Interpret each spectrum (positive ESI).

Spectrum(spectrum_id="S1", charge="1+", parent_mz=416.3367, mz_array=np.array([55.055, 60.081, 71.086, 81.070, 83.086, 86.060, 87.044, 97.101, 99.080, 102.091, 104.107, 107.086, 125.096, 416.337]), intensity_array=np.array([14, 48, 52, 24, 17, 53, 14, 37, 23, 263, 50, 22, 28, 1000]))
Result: Ion formula probably C23H46NO5+. tR 4.0 min.
Assigned peaks: 55.055: C4H7+ | 60.081: C3H10N+ | 71.086: C5H11+ | 81.070: C6H9+ | 83.086: C6H11+ | 86.060: C4H8NO+ | 87.044: C4H7O2+ | 97.101: C7H13+ | 99.080: C6H11O+ | 102.091: C5H12NO+ | 104.107: C5H14NO+ | 107.086: C8H11+ | 125.096: C8H13O+ | 416.337: C23H46NO5+ precursor

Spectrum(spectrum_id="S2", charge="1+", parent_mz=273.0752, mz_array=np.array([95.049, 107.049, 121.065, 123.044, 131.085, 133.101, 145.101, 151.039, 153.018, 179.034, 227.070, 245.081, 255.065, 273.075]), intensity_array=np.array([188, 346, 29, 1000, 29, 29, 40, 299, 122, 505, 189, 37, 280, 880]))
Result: Level 3: related to the [M+H]+ ion of Dihydrodaidzein, O=C1c2ccc(O)cc2OCC1c1ccc(O)cc1, with +O (+15.9949 Da). That gives C15H12O5 ([M+H]+). Suggests an extra oxygen (hydroxylated or oxidized form). The link is tentative. tR 4.0 min.
Assigned peaks: 95.049: C6H7O+ loss of C9H6O4 | 107.049: C7H7O+ loss of C8H6O4 | 121.065: C8H9O+ loss of C7H4O4 | 123.044: C7H7O2+ loss of C8H6O3 | 151.039: C8H7O3+ loss of C7H6O2 | 153.018: C7H5O4+ loss of C8H8O | 179.034: C9H7O4+ loss of C6H6O | 227.070: C14H11O3+ loss of CH2O2 | 245.081: C14H13O4+ loss of CO | 255.065: C15H11O4+ loss of H2O | 273.075: C15H13O5+ precursor

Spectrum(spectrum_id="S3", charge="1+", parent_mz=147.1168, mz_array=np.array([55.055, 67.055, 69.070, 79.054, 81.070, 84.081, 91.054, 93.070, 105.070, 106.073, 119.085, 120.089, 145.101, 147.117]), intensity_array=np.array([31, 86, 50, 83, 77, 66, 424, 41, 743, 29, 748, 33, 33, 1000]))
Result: Ion formula C11H15+; adduct and structure open. tR 4.0 min.
Assigned peaks: 55.055: C4H7+ loss of C7H8 | 67.055: C5H7+ loss of C6H8 | 69.070: C5H9+ loss of C6H6 | 79.054: C6H7+ loss of C5H8 | 81.070: C6H9+ loss of C5H6 | 91.054: C7H7+ loss of C4H8 | 93.070: C7H9+ loss of C4H6 | 105.070: C8H9+ loss of C3H6 | 119.085: C9H11+ loss of C2H4 | 147.117: C11H15+ precursor

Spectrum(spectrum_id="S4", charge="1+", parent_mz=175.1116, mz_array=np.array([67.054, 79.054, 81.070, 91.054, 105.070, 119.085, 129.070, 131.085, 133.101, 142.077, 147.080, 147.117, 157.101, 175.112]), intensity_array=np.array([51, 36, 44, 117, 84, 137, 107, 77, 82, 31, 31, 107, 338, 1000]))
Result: Ion formula C12H15O+; adduct and structure open. May be an in-source fragment. tR 4.0 min.
Assigned peaks: 67.054: C5H7+ loss of C7H8O | 79.054: C6H7+ loss of C6H8O | 81.070: C6H9+ loss of C6H6O | 91.054: C7H7+ loss of C5H8O | 105.070: C8H9+ loss of C4H6O | 119.085: C9H11+ loss of C3H4O | 129.070: C10H9+ loss of C2H6O | 131.085: C10H11+ loss of C2H4O | 133.101: C10H13+ loss of C2H2O | 147.080: C10H11O+ loss of C2H4 | 147.117: C11H15+ loss of CO | 157.101: C12H13+ loss of H2O | 175.112: C12H15O+ precursor

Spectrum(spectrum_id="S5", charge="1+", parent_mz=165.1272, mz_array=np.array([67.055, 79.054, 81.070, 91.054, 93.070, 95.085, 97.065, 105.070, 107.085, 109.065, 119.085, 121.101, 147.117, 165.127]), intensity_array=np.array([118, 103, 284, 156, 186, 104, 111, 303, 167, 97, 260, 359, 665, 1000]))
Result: Ion formula C11H17O+; adduct and structure open. Class: Organooxygen compounds. May be an in-source fragment. tR 4.1 min.
Assigned peaks: 67.055: C5H7+ loss of C6H10O | 79.054: C6H7+ loss of C5H10O | 81.070: C6H9+ loss of C5H8O | 91.054: C7H7+ loss of C4H10O | 93.070: C7H9+ loss of C4H8O | 95.085: C7H11+ loss of C4H6O | 97.065: C6H9O+ loss of C5H8 | 105.070: C8H9+ loss of C3H8O | 107.085: C8H11+ loss of C3H6O | 109.065: C7H9O+ loss of C4H8 | 119.085: C9H11+ loss of C2H6O | 121.101: C9H13+ loss of C2H4O | 147.117: C11H15+ loss of H2O | 165.127: C11H17O+ precursor

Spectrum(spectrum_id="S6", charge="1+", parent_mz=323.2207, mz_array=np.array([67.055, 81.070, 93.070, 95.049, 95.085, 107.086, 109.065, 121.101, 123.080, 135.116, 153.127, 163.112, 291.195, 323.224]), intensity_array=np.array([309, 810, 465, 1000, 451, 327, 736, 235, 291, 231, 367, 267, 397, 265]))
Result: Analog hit: FA 18:3;O2 | [M+H-H2O]+ | delta +30.0106 | +CH2O. Ion formula C19H31O4+. Treat the relationship as a lead only. tR 4.1 min.
Assigned peaks: 67.055: C5H7+ | 81.070: C6H9+ | 93.070: C7H9+ | 95.049: C6H7O+ | 95.085: C7H11+ | 107.086: C8H11+ | 109.065: C7H9O+ | 121.101: C9H13+ | 123.080: C8H11O+ | 135.116: C10H15+ loss of C9H16O4 | 163.112: C11H15O+ loss of C8H16O3 | 323.224: C19H31O4+ precursor

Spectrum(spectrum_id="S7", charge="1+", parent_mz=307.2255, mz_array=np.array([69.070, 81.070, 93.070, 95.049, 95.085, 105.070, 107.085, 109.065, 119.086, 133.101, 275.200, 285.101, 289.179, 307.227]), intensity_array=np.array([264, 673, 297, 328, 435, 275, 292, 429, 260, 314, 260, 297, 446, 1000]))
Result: Ion formula C19H31O3+; adduct and structure open. tR 4.1 min.
Assigned peaks: 69.070: C5H9+ | 81.070: C6H9+ | 93.070: C7H9+ | 95.049: C6H7O+ | 95.085: C7H11+ | 105.070: C8H9+ | 107.085: C8H11+ | 109.065: C7H9O+ loss of C12H22O2 | 119.086: C9H11+ loss of C10H20O3 | 133.101: C10H13+ loss of C9H18O3 | 275.200: C18H27O2+ loss of CH4O | 307.227: C19H31O3+ precursor

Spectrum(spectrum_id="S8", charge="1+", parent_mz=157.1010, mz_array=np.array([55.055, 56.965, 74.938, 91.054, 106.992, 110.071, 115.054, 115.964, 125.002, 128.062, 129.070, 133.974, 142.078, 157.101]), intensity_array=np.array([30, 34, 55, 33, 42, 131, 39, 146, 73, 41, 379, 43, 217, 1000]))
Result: Ion formula C12H13+; adduct and structure open. tR 4.1 min.
Assigned peaks: 55.055: C4H7+ loss of C8H6 | 91.054: C7H7+ loss of C5H6 | 115.054: C9H7+ loss of C3H6 | 128.062: C10H8+• | 129.070: C10H9+ loss of C2H4 | 142.078: C11H10+• | 157.101: C12H13+ precursor

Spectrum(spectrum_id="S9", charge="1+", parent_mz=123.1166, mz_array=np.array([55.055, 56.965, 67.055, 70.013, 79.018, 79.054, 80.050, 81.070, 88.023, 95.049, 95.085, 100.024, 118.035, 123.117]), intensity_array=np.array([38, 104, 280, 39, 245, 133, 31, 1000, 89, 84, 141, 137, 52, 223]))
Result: Ion formula C9H15+; adduct and structure open. May be an in-source fragment. tR 4.1 min.
Assigned peaks: 67.055: C5H7+ loss of C4H8 | 79.054: C6H7+ loss of C3H8 | 81.070: C6H9+ loss of C3H6 | 95.085: C7H11+ loss of C2H4 | 123.117: C9H15+ precursor

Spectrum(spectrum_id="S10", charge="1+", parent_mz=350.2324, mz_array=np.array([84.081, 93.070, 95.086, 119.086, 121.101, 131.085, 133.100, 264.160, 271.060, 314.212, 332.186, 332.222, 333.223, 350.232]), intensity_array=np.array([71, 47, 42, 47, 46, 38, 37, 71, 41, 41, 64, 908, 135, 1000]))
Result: Ion formula C20H32NO4+; adduct and structure open. tR 4.1 min.
Assigned peaks: 84.081: C5H10N+ | 93.070: C7H9+ | 95.086: C7H11+ | 119.086: C9H11+ | 121.101: C9H13+ | 131.085: C10H11+ | 133.100: C10H13+ | 264.160: C15H22NO3+ loss of C5H10O | 314.212: C20H28NO2+ loss of 2 H2O | 332.222: C20H30NO3+ loss of H2O | 350.232: C20H32NO4+ precursor

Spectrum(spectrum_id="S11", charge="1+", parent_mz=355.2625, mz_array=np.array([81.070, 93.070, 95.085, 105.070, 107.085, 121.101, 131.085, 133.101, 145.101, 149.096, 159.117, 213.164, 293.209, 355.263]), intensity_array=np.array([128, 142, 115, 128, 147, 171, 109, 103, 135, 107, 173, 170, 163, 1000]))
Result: Ion formula C24H35O2+; adduct and structure open. Class: Steroids and steroid derivatives. tR 4.1 min.
Candidates for C24H38O4 [M+H-2H2O]+, with the chance of each: Apocholic acid, CC(CCC(=O)O)C1CCC2=C3CCC4CC(O)CCC4(C)C3CC(O)C21C, p=0.33 | CC(CCC(=O)O)C1CCC2C3C(O)CC4CCC=CC4(C)C3CC(O)C12C, p=0.11 | not listed, p=0.56
Assigned peaks: 81.070: C6H9+ | 93.070: C7H9+ | 95.085: C7H11+ | 105.070: C8H9+ | 107.085: C8H11+ | 121.101: C9H13+ | 131.085: C10H11+ | 133.101: C10H13+ | 145.101: C11H13+ | 149.096: C10H13O+ | 159.117: C12H15+ loss of C12H20O2 | 213.164: C16H21+ loss of C8H14O2 | 355.263: C24H35O2+ precursor

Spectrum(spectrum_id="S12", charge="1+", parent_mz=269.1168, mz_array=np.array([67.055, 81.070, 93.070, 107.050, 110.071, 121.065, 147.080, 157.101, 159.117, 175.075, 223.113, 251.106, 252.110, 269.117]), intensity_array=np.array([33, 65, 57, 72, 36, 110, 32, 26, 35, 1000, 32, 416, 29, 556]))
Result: Ion formula C17H17O3+; adduct and structure open. tR 4.1 min.
Assigned peaks: 81.070: C6H9+ loss of C11H8O3 | 93.070: C7H9+ loss of C10H8O3 | 107.050: C7H7O+ loss of C10H10O2 | 121.065: C8H9O+ loss of C9H8O2 | 175.075: C11H11O2+ loss of C6H6O | 251.106: C17H15O2+ loss of H2O | 269.117: C17H17O3+ precursor

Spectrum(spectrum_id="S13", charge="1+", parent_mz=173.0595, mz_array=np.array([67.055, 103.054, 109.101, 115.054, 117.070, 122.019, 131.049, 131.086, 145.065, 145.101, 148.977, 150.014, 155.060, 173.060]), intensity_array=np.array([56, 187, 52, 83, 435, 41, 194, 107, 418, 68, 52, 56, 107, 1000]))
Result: Ion formula C11H9O2+; adduct and structure open. tR 4.1 min.
Assigned peaks: 103.054: C8H7+ loss of C3H2O2 | 115.054: C9H7+ loss of C2H2O2 | 117.070: C9H9+ loss of C2O2 | 131.049: C9H7O+ loss of C2H2O | 145.065: C10H9O+ loss of CO | 173.060: C11H9O2+ precursor

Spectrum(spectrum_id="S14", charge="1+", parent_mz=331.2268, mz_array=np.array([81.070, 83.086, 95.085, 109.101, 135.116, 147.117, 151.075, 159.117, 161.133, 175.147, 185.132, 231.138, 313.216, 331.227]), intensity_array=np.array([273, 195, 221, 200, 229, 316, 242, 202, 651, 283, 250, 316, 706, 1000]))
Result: Level 3: related to the [M+H-H2O]+ ion of Androsterone, CC12CCC3C(CCC4CC(O)CCC43C)C1CCC2=O, with +C2H2O2 (+58.0055 Da). That gives C21H31O3+. The formula is firmer than the structure. tR 4.2 min.
Assigned peaks: 81.070: C6H9+ | 83.086: C6H11+ | 95.085: C7H11+ | 109.101: C8H13+ | 135.116: C10H15+ loss of C11H16O3 | 147.117: C11H15+ loss of C10H16O3 | 151.075: C9H11O2+ loss of C12H20O | 159.117: C12H15+ loss of C9H16O3 | 161.133: C12H17+ loss of C9H14O3 | 175.147: C13H19+ loss of C8H12O3 | 185.132: C14H17+ loss of C7H14O3 | 231.138: C15H19O2+ loss of C6H12O | 313.216: C21H29O2+ loss of H2O | 331.227: C21H31O3+ precursor

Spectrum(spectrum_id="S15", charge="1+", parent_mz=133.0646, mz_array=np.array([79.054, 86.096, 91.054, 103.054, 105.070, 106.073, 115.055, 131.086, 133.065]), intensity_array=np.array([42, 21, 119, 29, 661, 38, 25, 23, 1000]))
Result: Ion formula C9H9O+; adduct and structure open. tR 4.2 min.
Assigned peaks: 79.054: C6H7+ loss of C3H2O | 91.054: C7H7+ loss of C2H2O | 103.054: C8H7+ loss of CH2O | 105.070: C8H9+ loss of CO | 133.065: C9H9O+ precursor

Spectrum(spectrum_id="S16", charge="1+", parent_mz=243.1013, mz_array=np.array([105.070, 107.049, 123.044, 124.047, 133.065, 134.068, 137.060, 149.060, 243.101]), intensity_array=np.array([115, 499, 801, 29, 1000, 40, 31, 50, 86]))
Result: [M+H]+, C15H14O3, Oc1ccc(C2COc3cc(O)ccc3C2)cc1, Equol [level 2]. Compound class: Phenylpropanoids and polyketides / Isoflavonoids. tR 4.2 min.
Assigned peaks: 105.070: C8H9+ loss of C7H6O3 | 107.049: C7H7O+ hydroxybenzyl | 123.044: C7H7O2+ loss of C8H8O | 133.065: C9H9O+ loss of C6H6O2 | 137.060: C8H9O2+ loss of C7H6O | 149.060: C9H9O2+ from *C1COc2cc(O)ccc2C1 | 243.101: C15H15O3+ precursor

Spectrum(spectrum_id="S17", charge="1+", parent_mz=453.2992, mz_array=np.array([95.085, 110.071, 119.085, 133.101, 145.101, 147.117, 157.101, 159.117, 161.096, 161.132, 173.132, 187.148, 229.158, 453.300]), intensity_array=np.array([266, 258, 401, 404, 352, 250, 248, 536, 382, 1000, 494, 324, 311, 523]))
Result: Ion formula C29H41O4+; adduct and structure open. tR 4.2 min.
Assigned peaks: 95.085: C7H11+ | 119.085: C9H11+ | 133.101: C10H13+ | 145.101: C11H13+ | 147.117: C11H15+ | 157.101: C12H13+ | 159.117: C12H15+ | 161.096: C11H13O+ | 161.132: C12H17+ | 173.132: C13H17+ | 187.148: C14H19+ | 229.158: C16H21O+ | 453.300: C29H41O4+ precursor

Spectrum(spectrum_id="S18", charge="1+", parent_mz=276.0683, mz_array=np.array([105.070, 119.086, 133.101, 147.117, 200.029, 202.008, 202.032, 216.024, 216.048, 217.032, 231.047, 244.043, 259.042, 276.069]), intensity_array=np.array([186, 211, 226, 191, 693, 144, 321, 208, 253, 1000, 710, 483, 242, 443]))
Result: Ion formula C14H14NO3S+; adduct and structure open. tR 4.2 min.
Assigned peaks: 105.070: C8H9+ loss of C6H5NO3S | 119.086: C9H11+ loss of C5H3NO3S | 200.029: C12H8OS+• | 202.008: C11H6O2S+• | 202.032: C11H8NOS+ loss of C3H6O2 | 216.024: C12H8O2S+• | 216.048: C12H10NOS+ loss of C2H4O2 | 217.032: C12H9O2S+ loss of C2H5NO | 231.047: C13H11O2S+ loss of CH3NO | 244.043: C13H10NO2S+ loss of CH4O | 259.042: C14H11O3S+ loss of NH3 | 276.069: C14H14NO3S+ precursor

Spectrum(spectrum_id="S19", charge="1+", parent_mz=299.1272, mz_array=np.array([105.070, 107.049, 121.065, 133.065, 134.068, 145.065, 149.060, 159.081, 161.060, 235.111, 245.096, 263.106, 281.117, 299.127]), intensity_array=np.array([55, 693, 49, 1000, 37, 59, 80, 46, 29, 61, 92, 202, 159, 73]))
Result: Neutral formula C18H18O4 ([M+H]+); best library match Enterolactone, SMILES C1(Cc2cccc(O)c2)COC(=O)C1Cc1cccc(O)c1. (Lignans, neolignans and related compounds > Furanoid lignans). tR 4.3 min.
Assigned peaks: 105.070: C8H9+ loss of C10H10O4 | 107.049: C7H7O+ from *Cc1cccc(O)c1 | 121.065: C8H9O+ loss of C10H10O3 | 133.065: C9H9O+ loss of C9H10O3 | 145.065: C10H9O+ loss of C8H10O3 | 149.060: C9H9O2+ loss of C9H10O2 | 159.081: C11H11O+ loss of C7H8O3 | 161.060: C10H9O2+ loss of C8H10O2 | 235.111: C17H15O+ loss of CH2O2 + H2O | 245.096: C18H13O+ loss of 3 H2O | 263.106: C18H15O2+ loss of 2 H2O | 281.117: C18H17O3+ loss of H2O | 299.127: C18H19O4+ precursor

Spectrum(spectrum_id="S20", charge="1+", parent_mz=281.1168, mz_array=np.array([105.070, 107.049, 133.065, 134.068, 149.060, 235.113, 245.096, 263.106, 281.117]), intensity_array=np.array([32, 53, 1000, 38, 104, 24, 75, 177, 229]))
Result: Ion formula C18H17O3+; adduct and structure open. Class: Furanoid lignans. tR 4.3 min.
Assigned peaks: 107.049: C7H7O+ loss of C11H10O2 | 133.065: C9H9O+ loss of C9H8O2 | 149.060: C9H9O2+ loss of C9H8O | 245.096: C18H13O+ loss of 2 H2O | 263.106: C18H15O2+ loss of H2O | 281.117: C18H17O3+ precursor

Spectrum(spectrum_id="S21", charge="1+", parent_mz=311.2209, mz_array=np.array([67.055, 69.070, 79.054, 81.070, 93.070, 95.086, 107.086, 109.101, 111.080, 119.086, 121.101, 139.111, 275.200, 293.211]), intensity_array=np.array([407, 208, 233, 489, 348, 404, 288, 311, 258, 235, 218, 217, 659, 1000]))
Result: Ion formula C18H31O4+; adduct and structure open. tR 4.3 min.
Assigned peaks: 67.055: C5H7+ | 69.070: C5H9+ | 79.054: C6H7+ | 81.070: C6H9+ | 93.070: C7H9+ | 95.086: C7H11+ | 107.086: C8H11+ | 109.101: C8H13+ | 111.080: C7H11O+ | 119.086: C9H11+ loss of C9H20O4 | 121.101: C9H13+ loss of C9H18O4 | 139.111: C9H15O+ loss of C9H16O3 | 275.200: C18H27O2+ loss of 2 H2O | 293.211: C18H29O3+ loss of H2O

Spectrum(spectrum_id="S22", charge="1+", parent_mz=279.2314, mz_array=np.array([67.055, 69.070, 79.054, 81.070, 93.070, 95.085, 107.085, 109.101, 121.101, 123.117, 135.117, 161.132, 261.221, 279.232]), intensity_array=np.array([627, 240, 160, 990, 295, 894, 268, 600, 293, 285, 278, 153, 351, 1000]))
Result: Ion formula C18H31O2+; adduct and structure open. Class: Fatty Acyls. tR 4.4 min.
Assigned peaks: 67.055: C5H7+ | 69.070: C5H9+ | 79.054: C6H7+ | 81.070: C6H9+ loss of C12H22O2 | 93.070: C7H9+ loss of C11H22O2 | 95.085: C7H11+ loss of C11H20O2 | 107.085: C8H11+ loss of C10H20O2 | 109.101: C8H13+ loss of C10H18O2 | 121.101: C9H13+ loss of C9H18O2 | 123.117: C9H15+ loss of C9H16O2 | 135.117: C10H15+ loss of C8H16O2 | 161.132: C12H17+ loss of C6H14O2 | 261.221: C18H29O+ loss of H2O | 279.232: C18H31O2+ precursor

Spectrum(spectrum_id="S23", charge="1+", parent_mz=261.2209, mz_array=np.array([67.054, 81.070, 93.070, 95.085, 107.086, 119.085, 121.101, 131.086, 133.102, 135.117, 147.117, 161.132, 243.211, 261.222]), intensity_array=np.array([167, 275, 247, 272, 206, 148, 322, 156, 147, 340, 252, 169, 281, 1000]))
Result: Ion formula C18H29O+; adduct and structure open. tR 4.4 min.
Assigned peaks: 67.054: C5H7+ loss of C13H22O | 81.070: C6H9+ loss of C12H20O | 93.070: C7H9+ loss of C11H20O | 95.085: C7H11+ loss of C11H18O | 107.086: C8H11+ loss of C10H18O | 119.085: C9H11+ loss of C9H18O | 121.101: C9H13+ loss of C9H16O | 131.086: C10H11+ loss of C8H18O | 133.102: C10H13+ loss of C8H16O | 135.117: C10H15+ loss of C8H14O | 147.117: C11H15+ loss of C7H14O | 161.132: C12H17+ loss of C6H12O | 243.211: C18H27+ loss of H2O | 261.222: C18H29O+ precursor

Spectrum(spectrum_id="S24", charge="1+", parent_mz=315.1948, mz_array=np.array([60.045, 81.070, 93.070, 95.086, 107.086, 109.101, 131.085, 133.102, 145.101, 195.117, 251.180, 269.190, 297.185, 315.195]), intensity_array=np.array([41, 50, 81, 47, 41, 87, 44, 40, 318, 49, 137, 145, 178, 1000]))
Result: Ion formula C20H27O3+; adduct and structure open. Class: Prenol lipids. tR 4.4 min.
Assigned peaks: 81.070: C6H9+ | 93.070: C7H9+ | 95.086: C7H11+ | 107.086: C8H11+ | 109.101: C8H13+ | 131.085: C10H11+ loss of C10H16O3 | 133.102: C10H13+ loss of C10H14O3 | 145.101: C11H13+ loss of C9H14O3 | 195.117: C15H15+ loss of C5H12O3 | 251.180: C19H23+ loss of CH2O2 + H2O | 269.190: C19H25O+ loss of CH2O2 | 297.185: C20H25O2+ loss of H2O | 315.195: C20H27O3+ precursor

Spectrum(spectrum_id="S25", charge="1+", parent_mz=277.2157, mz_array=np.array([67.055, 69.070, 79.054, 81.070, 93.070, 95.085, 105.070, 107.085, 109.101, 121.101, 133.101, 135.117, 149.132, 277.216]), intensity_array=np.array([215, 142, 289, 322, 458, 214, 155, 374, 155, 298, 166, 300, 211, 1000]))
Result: Ion formula C18H29O2+; adduct and structure open. tR 4.4 min.
Assigned peaks: 67.055: C5H7+ | 69.070: C5H9+ | 79.054: C6H7+ loss of C12H22O2 | 81.070: C6H9+ loss of C12H20O2 | 93.070: C7H9+ loss of C11H20O2 | 95.085: C7H11+ loss of C11H18O2 | 105.070: C8H9+ loss of C10H20O2 | 107.085: C8H11+ loss of C10H18O2 | 109.101: C8H13+ loss of C10H16O2 | 121.101: C9H13+ loss of C9H16O2 | 133.101: C10H13+ loss of C8H16O2 | 135.117: C10H15+ loss of C8H14O2 | 149.132: C11H17+ loss of C7H12O2 | 277.216: C18H29O2+ precursor

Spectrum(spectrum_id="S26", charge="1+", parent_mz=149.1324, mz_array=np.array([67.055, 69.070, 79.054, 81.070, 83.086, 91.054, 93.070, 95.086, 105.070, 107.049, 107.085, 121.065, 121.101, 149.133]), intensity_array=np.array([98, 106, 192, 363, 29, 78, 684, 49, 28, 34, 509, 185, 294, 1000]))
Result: Ion formula C11H17+; adduct and structure open. tR 4.4 min.
Assigned peaks: 67.055: C5H7+ loss of C6H10 | 69.070: C5H9+ loss of C6H8 | 79.054: C6H7+ loss of C5H10 | 81.070: C6H9+ loss of C5H8 | 83.086: C6H11+ loss of C5H6 | 91.054: C7H7+ loss of C4H10 | 93.070: C7H9+ loss of C4H8 | 95.086: C7H11+ loss of C4H6 | 105.070: C8H9+ loss of C3H8 | 107.085: C8H11+ loss of C3H6 | 121.101: C9H13+ loss of C2H4 | 149.133: C11H17+ precursor

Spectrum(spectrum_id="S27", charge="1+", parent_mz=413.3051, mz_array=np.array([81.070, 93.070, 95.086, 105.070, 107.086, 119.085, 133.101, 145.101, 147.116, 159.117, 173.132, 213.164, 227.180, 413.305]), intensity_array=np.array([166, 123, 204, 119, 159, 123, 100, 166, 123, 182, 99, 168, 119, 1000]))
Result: Formula only (level 4): ion C27H41O3+; adduct uncertain. tR 4.4 min.
Assigned peaks: 81.070: C6H9+ | 93.070: C7H9+ | 95.086: C7H11+ | 105.070: C8H9+ | 107.086: C8H11+ | 119.085: C9H11+ | 133.101: C10H13+ | 145.101: C11H13+ | 147.116: C11H15+ | 159.117: C12H15+ | 173.132: C13H17+ | 213.164: C16H21+ | 413.305: C27H41O3+ precursor

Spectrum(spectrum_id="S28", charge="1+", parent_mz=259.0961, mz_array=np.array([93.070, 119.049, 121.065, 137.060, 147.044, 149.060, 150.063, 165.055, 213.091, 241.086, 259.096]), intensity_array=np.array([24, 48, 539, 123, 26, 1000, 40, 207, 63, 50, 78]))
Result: Best structure, with high confidence: O-Desmethylangolensin, CC(C(=O)c1ccc(O)cc1O)c1ccc(O)cc1 (C15H14O4, [M+H]+). Class: Stilbenes. tR 4.5 min.
Candidates for C15H14O4 [M+H]+, with the chance of each: O-Desmethylangolensin, CC(C(=O)c1ccc(O)cc1O)c1ccc(O)cc1, p=0.97 | not listed, p=0.03
Assigned peaks: 119.049: C8H7O+ loss of C7H8O3 | 121.065: C8H9O+ from *C(C)c1ccc(O)cc1 | 137.060: C8H9O2+ loss of C7H6O2 | 149.060: C9H9O2+ from *C(=O)C(C)c1ccc(O)cc1 | 165.055: C9H9O3+ from *C(C)C(=O)c1ccc(O)cc1O | 213.091: C14H13O2+ loss of CH2O2 | 241.086: C15H13O3+ loss of H2O | 259.096: C15H15O4+ precursor

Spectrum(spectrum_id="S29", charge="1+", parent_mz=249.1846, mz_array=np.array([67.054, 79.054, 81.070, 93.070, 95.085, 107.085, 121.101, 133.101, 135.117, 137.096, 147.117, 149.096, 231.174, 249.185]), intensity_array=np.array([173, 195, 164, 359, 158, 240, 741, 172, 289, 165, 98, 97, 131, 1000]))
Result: Ion formula C16H25O2+; adduct and structure open. tR 4.5 min.
Assigned peaks: 67.054: C5H7+ loss of C11H18O2 | 79.054: C6H7+ loss of C10H18O2 | 81.070: C6H9+ loss of C10H16O2 | 93.070: C7H9+ loss of C9H16O2 | 95.085: C7H11+ loss of C9H14O2 | 107.085: C8H11+ loss of C8H14O2 | 121.101: C9H13+ loss of C7H12O2 | 133.101: C10H13+ loss of C6H12O2 | 135.117: C10H15+ loss of C6H10O2 | 137.096: C9H13O+ loss of C7H12O | 147.117: C11H15+ loss of C5H10O2 | 149.096: C10H13O+ loss of C6H12O | 231.174: C16H23O+ loss of H2O | 249.185: C16H25O2+ precursor

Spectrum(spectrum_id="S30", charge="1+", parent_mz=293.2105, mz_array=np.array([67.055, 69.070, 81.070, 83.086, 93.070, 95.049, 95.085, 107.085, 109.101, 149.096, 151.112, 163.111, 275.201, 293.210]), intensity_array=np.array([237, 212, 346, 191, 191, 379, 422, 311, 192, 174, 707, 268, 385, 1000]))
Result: Ion formula C18H29O3+; adduct and structure open. tR 4.5 min.
Assigned peaks: 67.055: C5H7+ | 69.070: C5H9+ | 81.070: C6H9+ | 83.086: C6H11+ | 93.070: C7H9+ | 95.049: C6H7O+ loss of C12H22O2 | 95.085: C7H11+ loss of C11H18O3 | 107.085: C8H11+ loss of C10H18O3 | 109.101: C8H13+ loss of C10H16O3 | 149.096: C10H13O+ loss of C8H16O2 | 151.112: C10H15O+ loss of C8H14O2 | 163.111: C11H15O+ loss of C7H14O2 | 275.201: C18H27O2+ loss of H2O | 293.210: C18H29O3+ precursor

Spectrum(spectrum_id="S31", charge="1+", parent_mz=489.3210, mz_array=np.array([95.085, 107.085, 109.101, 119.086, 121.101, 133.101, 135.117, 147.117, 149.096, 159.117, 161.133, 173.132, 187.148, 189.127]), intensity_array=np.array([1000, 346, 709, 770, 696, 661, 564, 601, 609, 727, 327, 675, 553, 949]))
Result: Precursor ion composition C29H45O6+; no structure assigned. tR 4.5 min.
Assigned peaks: 95.085: C7H11+ | 107.085: C8H11+ | 109.101: C8H13+ | 119.086: C9H11+ | 121.101: C9H13+ | 133.101: C10H13+ | 135.117: C10H15+ | 147.117: C11H15+ | 149.096: C10H13O+ | 159.117: C12H15+ | 161.133: C12H17+ | 173.132: C13H17+ | 187.148: C14H19+ | 189.127: C13H17O+

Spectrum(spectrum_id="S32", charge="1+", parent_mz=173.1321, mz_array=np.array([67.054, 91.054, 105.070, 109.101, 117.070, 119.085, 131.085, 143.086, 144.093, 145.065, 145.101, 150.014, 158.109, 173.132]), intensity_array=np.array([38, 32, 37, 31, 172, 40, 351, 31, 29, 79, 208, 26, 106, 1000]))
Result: Ion formula C13H17+; adduct and structure open. tR 4.5 min.
Candidates, with the chance of each: 1,1,6-Trimethyl-1,2-dihydronaphthalene, Cc1ccc2c(c1)C=CCC2(C)C as [M+H]+, p=0.19 | 4,6,7-trimethyl-1,2,3,4-tetrahydronaphthalen-1-ol, Cc1cc2c(cc1C)C(O)CCC2C as [M+H-H2O]+, p=0.09 | 2,2,4,7-tetramethyl-1,3-dihydroinden-1-ol, Cc1ccc(C)c2c1CC(C)(C)C2O as [M+H-H2O]+, p=0.05 | not listed, p=0.67
Assigned peaks: 67.054: C5H7+ loss of C8H10 | 91.054: C7H7+ loss of C6H10 | 105.070: C8H9+ loss of C5H8 | 109.101: C8H13+ loss of C5H4 | 117.070: C9H9+ loss of C4H8 | 119.085: C9H11+ loss of C4H6 | 131.085: C10H11+ loss of C3H6 | 143.086: C11H11+ loss of C2H6 | 145.101: C11H13+ loss of C2H4 | 158.109: C12H14+• | 173.132: C13H17+ precursor

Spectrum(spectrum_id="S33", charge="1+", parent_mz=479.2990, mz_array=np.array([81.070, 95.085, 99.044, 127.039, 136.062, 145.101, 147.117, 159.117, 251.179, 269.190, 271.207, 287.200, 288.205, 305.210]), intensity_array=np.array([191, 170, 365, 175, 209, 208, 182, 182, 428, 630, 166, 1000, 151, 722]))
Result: Ion C27H43O7+, likely [M+H]+ of C27H42O7; structure open. Class: Steroids and steroid derivatives. tR 4.5 min.
Assigned peaks: 81.070: C6H9+ | 95.085: C7H11+ | 99.044: C5H7O2+ | 127.039: C6H7O3+ | 145.101: C11H13+ | 147.117: C11H15+ | 159.117: C12H15+ | 251.179: C19H23+ | 269.190: C19H25O+ | 271.207: C19H27O+ | 287.200: C19H27O2+ loss of C8H16O5 | 305.210: C19H29O3+ loss of C8H14O4

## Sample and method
Source: Mus musculus
Acquired on: Q Exactive
Time: post stress
Sleep: sleep deprivation
Material: stool
Treatment: BBS (control)
Strain: C57BL/6N
Method: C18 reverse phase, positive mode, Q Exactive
Latitude and longitude as deposited: 42.06 N, 87.67 W
Extract: methanol-water (1:1)
Data set: ONR Primary - Stool
